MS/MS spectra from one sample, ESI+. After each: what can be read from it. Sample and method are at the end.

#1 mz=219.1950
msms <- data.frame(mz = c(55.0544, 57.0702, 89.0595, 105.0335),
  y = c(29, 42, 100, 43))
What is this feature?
Ion C12H27O3+, likely [M+H]+ of C12H26O3; structure open. Retention time: 10.7 min.
Chance of each structure for C12H26O3 [M+H]+: 1-[2-(2-butoxyethoxy)ethoxy]butane, CCCCOCCOCCOCCCC, p=0.28; 2-(2-octoxyethoxy)ethanol, CCCCCCCCOCCOCCO, p=0.16; 1-[2-(2-butan-2-yloxyethoxy)ethoxy]butane, CCCCOCCOCCOC(C)CC, p=0.03; something else, p=0.53

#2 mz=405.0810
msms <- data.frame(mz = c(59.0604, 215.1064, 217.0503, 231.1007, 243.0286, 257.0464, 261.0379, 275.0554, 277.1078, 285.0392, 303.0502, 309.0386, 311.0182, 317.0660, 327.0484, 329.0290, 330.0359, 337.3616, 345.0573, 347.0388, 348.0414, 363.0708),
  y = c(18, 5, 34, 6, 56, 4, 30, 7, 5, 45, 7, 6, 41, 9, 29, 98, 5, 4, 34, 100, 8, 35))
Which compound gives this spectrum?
Ion C19H17O10+, likely [M+H]+ of C19H16O10; structure open. Retention time: 10.9 min.

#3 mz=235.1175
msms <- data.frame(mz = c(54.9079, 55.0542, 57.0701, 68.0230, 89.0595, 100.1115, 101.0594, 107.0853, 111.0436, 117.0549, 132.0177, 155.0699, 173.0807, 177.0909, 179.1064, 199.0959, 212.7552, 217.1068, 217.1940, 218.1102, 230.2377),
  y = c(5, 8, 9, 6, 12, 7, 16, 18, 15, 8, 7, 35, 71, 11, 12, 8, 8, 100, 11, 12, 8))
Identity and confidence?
Ion C10H19O6+, likely [M+H]+ of C10H18O6; structure open. Retention time: 11.0 min.
Chance of each structure for C10H18O6 [M+H]+: bis(2-hydroxyethyl) hexanedioate, O=C(CCCCC(=O)OCCO)OCCO, p=0.31; bis(2-hydroxyethyl) 2,3-dimethylbutanedioate, CC(C(=O)OCCO)C(C)C(=O)OCCO, p=0.03; something else, p=0.66

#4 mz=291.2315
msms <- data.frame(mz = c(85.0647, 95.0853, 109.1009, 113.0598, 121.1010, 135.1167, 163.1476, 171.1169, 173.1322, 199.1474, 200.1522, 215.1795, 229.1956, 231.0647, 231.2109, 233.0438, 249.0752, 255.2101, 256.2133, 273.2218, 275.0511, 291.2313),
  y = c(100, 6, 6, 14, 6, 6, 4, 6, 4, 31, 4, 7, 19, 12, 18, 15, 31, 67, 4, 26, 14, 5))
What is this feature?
Ion formula C19H31O2+; adduct and structure open. Retention time: 11.4 min.

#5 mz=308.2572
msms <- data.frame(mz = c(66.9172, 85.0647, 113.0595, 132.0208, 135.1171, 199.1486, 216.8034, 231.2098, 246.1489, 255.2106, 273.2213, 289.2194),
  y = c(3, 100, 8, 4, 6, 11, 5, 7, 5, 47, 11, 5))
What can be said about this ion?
Ion C19H34NO2+, likely [M+NH4]+ of C19H30O2; structure open. Retention time: 11.4 min.
Chance of each structure for C19H30O2 [M+NH4]+: Androsterone, CC12CCC3C(CCC4CC(O)CCC43C)C1CCC2=O, p=0.11; 3-Hydroxyandrostan-16-one, CC12CCC3C(CCC4CC(O)CCC43C)C1CC(=O)C2, p=0.11; something else, p=0.78

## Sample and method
The study covers: Aspergillaceae sp., Meruliaceae sp.
Mass spectrometer: Q Exactive Plus
Preparation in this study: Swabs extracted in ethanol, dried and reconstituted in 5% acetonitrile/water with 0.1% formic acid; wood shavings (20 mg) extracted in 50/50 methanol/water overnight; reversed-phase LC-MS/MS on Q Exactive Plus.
Sample metadata: material: surface swab of wetted wood coupon (microbial growth); extract: ethanol swab extract; method: reverse phase LC-MS/MS, Q Exactive Plus
Title: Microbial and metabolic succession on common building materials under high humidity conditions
